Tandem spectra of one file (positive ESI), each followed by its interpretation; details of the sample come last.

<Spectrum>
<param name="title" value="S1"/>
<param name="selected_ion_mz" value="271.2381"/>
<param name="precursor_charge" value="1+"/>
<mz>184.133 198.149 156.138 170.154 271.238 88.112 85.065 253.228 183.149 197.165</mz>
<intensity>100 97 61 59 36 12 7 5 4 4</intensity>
<ann>"C10H18NO2+ loss of C5H13N" "C11H20NO2+ loss of C4H11N" "C9H18NO+" "C10H20NO+" "C15H31N2O2+ (precursor)" "C5H14N+" "C5H9O+" "C15H29N2O+ loss of H2O" "C10H19N2O+ loss of C5H12O" "C11H21N2O+ loss of C4H10O"</ann>
</Spectrum>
Ion C15H31N2O2+, likely [M+H]+ of C15H30N2O2; structure open. Retention time: 7.4 min.
Candidates for C15H30N2O2 [M+H]+, with the chance of each: CCCCCNC(=O)CCCCC(=O)NCCCC (in silico) 15%; other 85%

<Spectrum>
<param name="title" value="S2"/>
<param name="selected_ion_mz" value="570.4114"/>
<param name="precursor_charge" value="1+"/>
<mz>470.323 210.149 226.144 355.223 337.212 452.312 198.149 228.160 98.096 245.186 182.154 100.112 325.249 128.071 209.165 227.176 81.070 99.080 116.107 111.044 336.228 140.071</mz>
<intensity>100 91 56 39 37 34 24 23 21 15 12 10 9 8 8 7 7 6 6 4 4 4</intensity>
<ann>"C24H44N3O6+" "C12H20NO2+" "C12H20NO3+" "C18H31N2O5+" "C18H29N2O4+" "C24H42N3O5+" "C11H20NO2+" "C12H22NO3+" "C6H12N+" "C12H25N2O3+" "C11H20NO+" "C6H14N+" "C18H33N2O3+" "" "C12H21N2O+" "C12H23N2O2+" "C6H9+" "C6H11O+" "C6H14NO+" "C6H7O2+" "C18H30N3O3+" ""</ann>
</Spectrum>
Composition C30H56N3O7+; not identified further. Retention time: 7.4 min.

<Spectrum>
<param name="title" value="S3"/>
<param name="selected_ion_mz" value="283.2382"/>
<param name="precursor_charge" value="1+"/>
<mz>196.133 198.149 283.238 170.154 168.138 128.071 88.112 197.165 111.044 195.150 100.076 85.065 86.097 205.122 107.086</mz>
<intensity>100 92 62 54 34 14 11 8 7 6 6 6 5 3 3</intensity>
<ann>"C11H18NO2+ loss of C5H13N" "C11H20NO2+ loss of C5H11N" "C16H31N2O2+ (precursor)" "C10H20NO+" "C10H18NO+" "" "C5H14N+" "C11H21N2O+ loss of C5H10O" "C6H7O2+" "C11H19N2O+ loss of C5H12O" "C5H10NO+" "C5H9O+" "C5H12N+" "" ""</ann>
</Spectrum>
Composition C16H31N2O2+; not identified further. Retention time: 7.4 min.

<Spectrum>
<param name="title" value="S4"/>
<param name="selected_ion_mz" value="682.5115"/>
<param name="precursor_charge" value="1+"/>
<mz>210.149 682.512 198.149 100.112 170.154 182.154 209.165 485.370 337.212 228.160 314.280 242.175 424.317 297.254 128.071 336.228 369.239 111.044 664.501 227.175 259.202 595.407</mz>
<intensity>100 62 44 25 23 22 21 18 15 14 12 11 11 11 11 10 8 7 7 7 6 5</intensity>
<ann>"C12H20NO2+" "C36H68N5O7+ (precursor)" "C11H20NO2+" "C6H14N+" "C10H20NO+" "C11H20NO+" "C12H21N2O+" "C25H49N4O5+" "C18H29N2O4+" "C12H22NO3+" "C17H36N3O2+" "C13H24NO3+" "C23H42N3O4+" "C17H33N2O2+" "" "C18H30N3O3+" "C19H33N2O5+" "C6H7O2+" "C36H66N5O6+ loss of H2O" "C12H23N2O2+" "C13H27N2O3+" "C31H55N4O7+ loss of C5H13N"</ann>
</Spectrum>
Ion C36H68N5O7+, likely [M+H]+ of C36H67N5O7; structure open. Retention time: 7.4 min.

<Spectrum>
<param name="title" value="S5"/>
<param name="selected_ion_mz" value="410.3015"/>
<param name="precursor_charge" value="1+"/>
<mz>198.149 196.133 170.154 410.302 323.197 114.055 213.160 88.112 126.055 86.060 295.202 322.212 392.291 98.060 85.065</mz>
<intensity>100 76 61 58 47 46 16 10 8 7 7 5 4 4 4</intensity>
<ann>"C11H20NO2+" "C11H18NO2+" "C10H20NO+" "C22H40N3O4+ (precursor)" "C17H27N2O4+ loss of C5H13N" "C5H8NO2+" "C11H21N2O2+" "C5H14N+" "C6H8NO2+" "C4H8NO+" "C16H27N2O3+" "C17H28N3O3+ loss of C5H12O" "C22H38N3O3+ loss of H2O" "C5H8NO+" ""</ann>
</Spectrum>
Ion C22H40N3O4+, likely [M+H]+ of C22H39N3O4; structure open. Retention time: 7.5 min.

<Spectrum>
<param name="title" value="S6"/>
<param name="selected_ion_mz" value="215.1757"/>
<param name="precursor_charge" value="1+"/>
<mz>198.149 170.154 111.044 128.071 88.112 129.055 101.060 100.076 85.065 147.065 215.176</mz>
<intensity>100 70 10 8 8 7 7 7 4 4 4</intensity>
<ann>"C11H20NO2+ loss of NH3" "C10H20NO+ loss of CH3NO" "C6H7O2+" "" "C5H14N+" "" "C5H9O2+" "C5H10NO+" "C5H9O+" "" "C11H23N2O2+ (precursor)"</ann>
</Spectrum>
Composition C11H23N2O2+; not identified further. Likely class: Fatty Acyls. Retention time: 7.6 min.

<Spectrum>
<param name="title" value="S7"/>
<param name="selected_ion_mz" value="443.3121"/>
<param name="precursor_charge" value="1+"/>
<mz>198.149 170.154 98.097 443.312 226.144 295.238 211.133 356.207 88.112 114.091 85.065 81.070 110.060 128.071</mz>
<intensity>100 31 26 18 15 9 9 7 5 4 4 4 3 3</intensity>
<ann>"C11H20NO2+" "C10H20NO+" "C6H12N+" "C23H43N2O6+ (precursor)" "C12H20NO3+" "C17H31N2O2+" "C12H19O3+" "C18H30NO6+ loss of C5H13N" "C5H14N+" "C6H12NO+" "C5H9O+" "C6H9+" "" ""</ann>
</Spectrum>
Tentative composition C23H43N2O6+. Retention time: 7.7 min.

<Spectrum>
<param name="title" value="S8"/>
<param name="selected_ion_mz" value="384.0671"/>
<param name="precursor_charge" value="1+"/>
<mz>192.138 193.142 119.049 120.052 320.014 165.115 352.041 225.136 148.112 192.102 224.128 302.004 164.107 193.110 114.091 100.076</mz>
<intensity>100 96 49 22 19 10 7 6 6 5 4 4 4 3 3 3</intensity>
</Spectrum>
No annotation. Retention time: 7.9 min.

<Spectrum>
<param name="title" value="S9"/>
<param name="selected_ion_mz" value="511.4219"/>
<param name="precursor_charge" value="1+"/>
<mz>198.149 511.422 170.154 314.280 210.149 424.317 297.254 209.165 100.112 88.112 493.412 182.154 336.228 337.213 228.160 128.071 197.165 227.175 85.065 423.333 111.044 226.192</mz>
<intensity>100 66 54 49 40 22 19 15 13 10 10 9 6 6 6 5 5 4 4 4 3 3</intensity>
<ann>"C11H20NO2+" "C28H55N4O4+ (precursor)" "C10H20NO+" "C17H36N3O2+" "C12H20NO2+" "C23H42N3O4+ loss of C5H13N" "C17H33N2O2+" "C12H21N2O+" "C6H14N+" "C5H14N+" "C28H53N4O3+ loss of H2O" "C11H20NO+" "" "" "C12H22NO3+" "" "C11H21N2O+" "C12H23N2O2+" "C5H9O+" "C23H43N4O3+ loss of C5H12O" "" ""</ann>
</Spectrum>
Ion C28H55N4O4+, likely [M+H]+ of C28H54N4O4; structure open. Retention time: 8.1 min.
Candidates for C28H54N4O4 [M+H]+, with the chance of each: CCCCCNC(=O)CCCCC(=O)NCCCCCCNC(=O)CCCCC(=O)NCCCCC (in silico) 17%; other 83%

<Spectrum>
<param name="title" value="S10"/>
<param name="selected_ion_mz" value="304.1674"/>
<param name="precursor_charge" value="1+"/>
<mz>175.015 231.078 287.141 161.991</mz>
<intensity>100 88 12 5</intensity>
<ann>"C6H8O4P+" "C10H16O4P+ loss of C4H11N" "C14H24O4P+ loss of NH3" ""</ann>
</Spectrum>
Ion C14H27NO4P+, likely [M+NH4]+ of C14H23O4P; structure open. Retention time: 8.1 min.
Candidates for C14H23O4P [M+NH4]+, with the chance of each: dibutyl phenyl phosphate, CCCCOP(=O)(OCCCC)Oc1ccccc1 10%; (2,4-ditert-butylphenyl) dihydrogen phosphate, CC(C)(C)c1ccc(OP(=O)(O)O)c(C(C)(C)C)c1 9%; (3,5-ditert-butylphenyl) dihydrogen phosphate, CC(C)(C)c1cc(OP(=O)(O)O)cc(C(C)(C)C)c1 5%; other 76%

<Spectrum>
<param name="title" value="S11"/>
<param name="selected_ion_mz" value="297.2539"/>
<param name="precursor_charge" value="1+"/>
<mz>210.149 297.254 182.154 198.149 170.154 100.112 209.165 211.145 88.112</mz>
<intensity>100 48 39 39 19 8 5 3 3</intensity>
<ann>"C12H20NO2+ loss of C5H13N" "C17H33N2O2+ (precursor)" "C11H20NO+" "C11H20NO2+ loss of C6H13N" "C10H20NO+" "C6H14N+" "C12H21N2O+ loss of C5H12O" "" ""</ann>
</Spectrum>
Tentative composition C17H33N2O2+. Retention time: 8.1 min.

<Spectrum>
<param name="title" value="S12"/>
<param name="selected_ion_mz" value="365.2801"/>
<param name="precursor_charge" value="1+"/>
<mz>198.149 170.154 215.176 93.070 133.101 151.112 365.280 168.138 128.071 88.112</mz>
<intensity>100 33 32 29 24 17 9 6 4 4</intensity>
<ann>"C11H20NO2+" "C10H20NO+" "C11H23N2O2+" "C7H9+" "C10H13+" "C10H15O+" "C21H37N2O3+ (precursor)" "C10H18NO+" "" ""</ann>
</Spectrum>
Ion C21H37N2O3+, likely [M+H]+ of C21H36N2O3; structure open. Retention time: 8.3 min.

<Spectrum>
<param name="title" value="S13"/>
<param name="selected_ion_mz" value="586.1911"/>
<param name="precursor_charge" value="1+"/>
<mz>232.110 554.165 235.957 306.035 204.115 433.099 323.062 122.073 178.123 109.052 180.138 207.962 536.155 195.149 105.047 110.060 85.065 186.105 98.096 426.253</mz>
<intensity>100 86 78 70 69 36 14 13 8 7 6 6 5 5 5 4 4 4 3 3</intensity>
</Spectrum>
Unknown. Retention time: 8.3 min.

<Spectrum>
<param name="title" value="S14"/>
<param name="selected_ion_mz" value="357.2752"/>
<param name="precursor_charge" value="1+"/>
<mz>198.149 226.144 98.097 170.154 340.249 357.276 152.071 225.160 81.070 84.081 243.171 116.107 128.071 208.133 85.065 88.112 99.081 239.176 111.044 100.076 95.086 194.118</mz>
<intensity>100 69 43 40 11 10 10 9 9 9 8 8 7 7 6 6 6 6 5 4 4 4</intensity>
<ann>"C11H20NO2+" "C12H20NO3+" "C6H12N+" "C10H20NO+" "C19H34NO4+ loss of NH3" "C19H37N2O4+ (precursor)" "C8H10NO2+" "C12H21N2O2+" "C6H9+" "C5H10N+" "C12H23N2O3+" "C6H14NO+" "" "" "C5H9O+" "C5H14N+" "C6H11O+" "C13H23N2O2+" "C6H7O2+" "C5H10NO+" "C7H11+" ""</ann>
</Spectrum>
Ion C19H37N2O4+, likely [M+H]+ of C19H36N2O4; structure open. Retention time: 8.4 min.

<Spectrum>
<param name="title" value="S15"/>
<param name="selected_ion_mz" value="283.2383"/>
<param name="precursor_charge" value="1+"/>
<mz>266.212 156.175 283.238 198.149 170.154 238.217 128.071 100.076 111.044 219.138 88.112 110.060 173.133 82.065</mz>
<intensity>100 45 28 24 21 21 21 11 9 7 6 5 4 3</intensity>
<ann>"C16H28NO2+ loss of NH3" "C10H22N+" "C16H31N2O2+ (precursor)" "C11H20NO2+ loss of C5H11N" "C10H20NO+" "C15H28NO+ loss of CH3NO" "" "C5H10NO+" "C6H7O2+" "" "C5H14N+" "C6H8NO+" "" ""</ann>
</Spectrum>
Ion C16H31N2O2+, likely [M+H]+ of C16H30N2O2; structure open. Retention time: 8.5 min.

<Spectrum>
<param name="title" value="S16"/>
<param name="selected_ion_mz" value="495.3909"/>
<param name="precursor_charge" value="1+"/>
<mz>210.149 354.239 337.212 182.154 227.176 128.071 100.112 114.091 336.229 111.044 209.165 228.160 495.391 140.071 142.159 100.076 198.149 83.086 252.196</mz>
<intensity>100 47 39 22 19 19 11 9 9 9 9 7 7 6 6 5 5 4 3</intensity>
<ann>"C12H20NO2+" "C18H32N3O4+" "C18H29N2O4+" "C11H20NO+" "C12H23N2O2+" "" "C6H14N+" "C6H12NO+" "C18H30N3O3+" "C6H7O2+" "C12H21N2O+" "C12H22NO3+" "C27H51N4O4+ (precursor)" "C7H10NO2+" "C9H20N+" "C5H10NO+" "C11H20NO2+" "" ""</ann>
</Spectrum>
Ion C27H51N4O4+, likely [M+H]+ of C27H50N4O4; structure open. Retention time: 8.6 min.

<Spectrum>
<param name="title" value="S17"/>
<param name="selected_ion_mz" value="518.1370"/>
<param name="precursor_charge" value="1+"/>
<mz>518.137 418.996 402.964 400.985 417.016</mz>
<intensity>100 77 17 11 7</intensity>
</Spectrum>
Unknown. Retention time: 8.8 min.

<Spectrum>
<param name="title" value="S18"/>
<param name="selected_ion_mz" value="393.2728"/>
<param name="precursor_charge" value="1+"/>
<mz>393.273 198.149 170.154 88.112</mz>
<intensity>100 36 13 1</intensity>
<ann>"C20H38N2NaO4+ (precursor)" "C11H20NO2+" "C10H20NO+" ""</ann>
</Spectrum>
Composition C20H38N2NaO4+; not identified further. Another ion of the same compound would help confirm this. Retention time: 8.8 min.

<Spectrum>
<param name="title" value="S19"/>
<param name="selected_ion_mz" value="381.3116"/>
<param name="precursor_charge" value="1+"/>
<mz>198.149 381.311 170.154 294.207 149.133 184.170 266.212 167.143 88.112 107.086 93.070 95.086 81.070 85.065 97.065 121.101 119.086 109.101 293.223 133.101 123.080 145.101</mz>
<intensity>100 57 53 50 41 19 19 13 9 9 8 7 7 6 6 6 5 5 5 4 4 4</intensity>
<ann>"C11H20NO2+" "C22H41N2O3+ (precursor)" "C10H20NO+" "C17H28NO3+ loss of C5H13N" "C11H17+" "C11H22NO+" "C16H28NO2+" "C11H19O+" "C5H14N+" "C8H11+" "C7H9+" "C7H11+" "C6H9+" "C5H9O+" "C6H9O+" "C9H13+" "C9H11+" "C8H13+" "C17H29N2O2+ loss of C5H12O" "" "" ""</ann>
</Spectrum>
Tentative composition C22H41N2O3+. Retention time: 8.9 min.

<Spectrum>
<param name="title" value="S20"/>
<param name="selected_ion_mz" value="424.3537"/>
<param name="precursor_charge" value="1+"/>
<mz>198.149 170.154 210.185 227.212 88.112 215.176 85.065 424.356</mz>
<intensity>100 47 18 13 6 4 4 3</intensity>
<ann>"C11H20NO2+" "C10H20NO+" "C13H24NO+" "C13H27N2O+" "C5H14N+" "" "" "C24H46N3O3+ (precursor)"</ann>
</Spectrum>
Composition C24H46N3O3+; not identified further. Retention time: 9.0 min.

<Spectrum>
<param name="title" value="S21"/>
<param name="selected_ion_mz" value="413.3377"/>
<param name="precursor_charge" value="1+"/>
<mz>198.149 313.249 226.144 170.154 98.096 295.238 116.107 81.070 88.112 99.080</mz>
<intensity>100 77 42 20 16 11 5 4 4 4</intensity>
<ann>"C11H20NO2+" "C17H33N2O3+" "C12H20NO3+" "C10H20NO+" "C6H12N+" "C17H31N2O2+" "C6H14NO+" "C6H9+" "" ""</ann>
</Spectrum>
Composition C23H45N2O4+; not identified further. Retention time: 9.2 min.

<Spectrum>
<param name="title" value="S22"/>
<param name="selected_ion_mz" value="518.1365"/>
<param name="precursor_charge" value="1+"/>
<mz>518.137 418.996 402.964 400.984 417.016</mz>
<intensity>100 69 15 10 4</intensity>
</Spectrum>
Unknown. Retention time: 9.6 min.

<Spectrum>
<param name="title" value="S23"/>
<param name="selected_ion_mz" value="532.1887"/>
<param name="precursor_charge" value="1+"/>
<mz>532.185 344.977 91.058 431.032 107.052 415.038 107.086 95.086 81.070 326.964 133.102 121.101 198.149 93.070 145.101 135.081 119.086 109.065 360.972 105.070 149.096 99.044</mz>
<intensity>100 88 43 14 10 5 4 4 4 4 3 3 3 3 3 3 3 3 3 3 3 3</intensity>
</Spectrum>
Unassigned. Retention time: 9.9 min.

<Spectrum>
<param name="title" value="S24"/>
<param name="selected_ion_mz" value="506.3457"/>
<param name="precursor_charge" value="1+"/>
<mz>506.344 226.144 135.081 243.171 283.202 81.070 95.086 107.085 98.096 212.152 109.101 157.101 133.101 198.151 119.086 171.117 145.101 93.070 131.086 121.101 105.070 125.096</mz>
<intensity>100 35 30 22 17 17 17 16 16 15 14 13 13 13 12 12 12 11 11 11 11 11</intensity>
<ann>"C27H49NNaO6+ (precursor)" "C12H20NO3+" "C9H11O+" "" "" "C6H9+" "C7H11+" "C8H11+" "C6H12N+" "" "C8H13+" "C12H13+" "C10H13+" "" "C9H11+" "C13H15+" "C11H13+" "C7H9+" "C10H11+" "C9H13+" "C8H9+" "C8H13O+"</ann>
</Spectrum>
Composition C27H49NNaO6+; not identified further. Another ion of the same compound would help confirm this. Retention time: 10.0 min.

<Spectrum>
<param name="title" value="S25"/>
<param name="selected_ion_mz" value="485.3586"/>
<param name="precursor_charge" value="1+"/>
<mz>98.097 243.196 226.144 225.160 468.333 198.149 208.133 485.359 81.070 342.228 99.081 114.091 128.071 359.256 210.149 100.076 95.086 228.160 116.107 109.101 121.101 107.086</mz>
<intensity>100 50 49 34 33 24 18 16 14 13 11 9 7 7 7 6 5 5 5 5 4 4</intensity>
<ann>"C6H12N+" "C14H27O3+" "C12H20NO3+" "C12H21N2O2+" "C26H46NO6+ loss of NH3" "C11H20NO2+" "C12H18NO2+" "C26H49N2O6+ (precursor)" "C6H9+" "C18H32NO5+" "C6H11O+" "C6H12NO+" "" "" "C12H20NO2+" "C5H10NO+" "C7H11+" "C12H22NO3+" "C6H14NO+" "C8H13+" "C9H13+" ""</ann>
</Spectrum>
Composition C26H49N2O6+; not identified further. Likely class: Fatty Acyls. Retention time: 10.1 min.

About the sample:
Source given for the study: environmental samples
Mass spectrometer: Q Exactive
Preparation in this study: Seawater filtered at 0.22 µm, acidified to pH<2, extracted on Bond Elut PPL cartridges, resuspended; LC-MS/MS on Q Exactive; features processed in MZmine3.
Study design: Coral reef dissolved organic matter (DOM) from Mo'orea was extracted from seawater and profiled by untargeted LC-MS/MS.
Material: seawater DOM (PPL extract)
Setting: coral reef, Mo'orea
Method: Q Exactive LC-MS/MS, PPL extract
Data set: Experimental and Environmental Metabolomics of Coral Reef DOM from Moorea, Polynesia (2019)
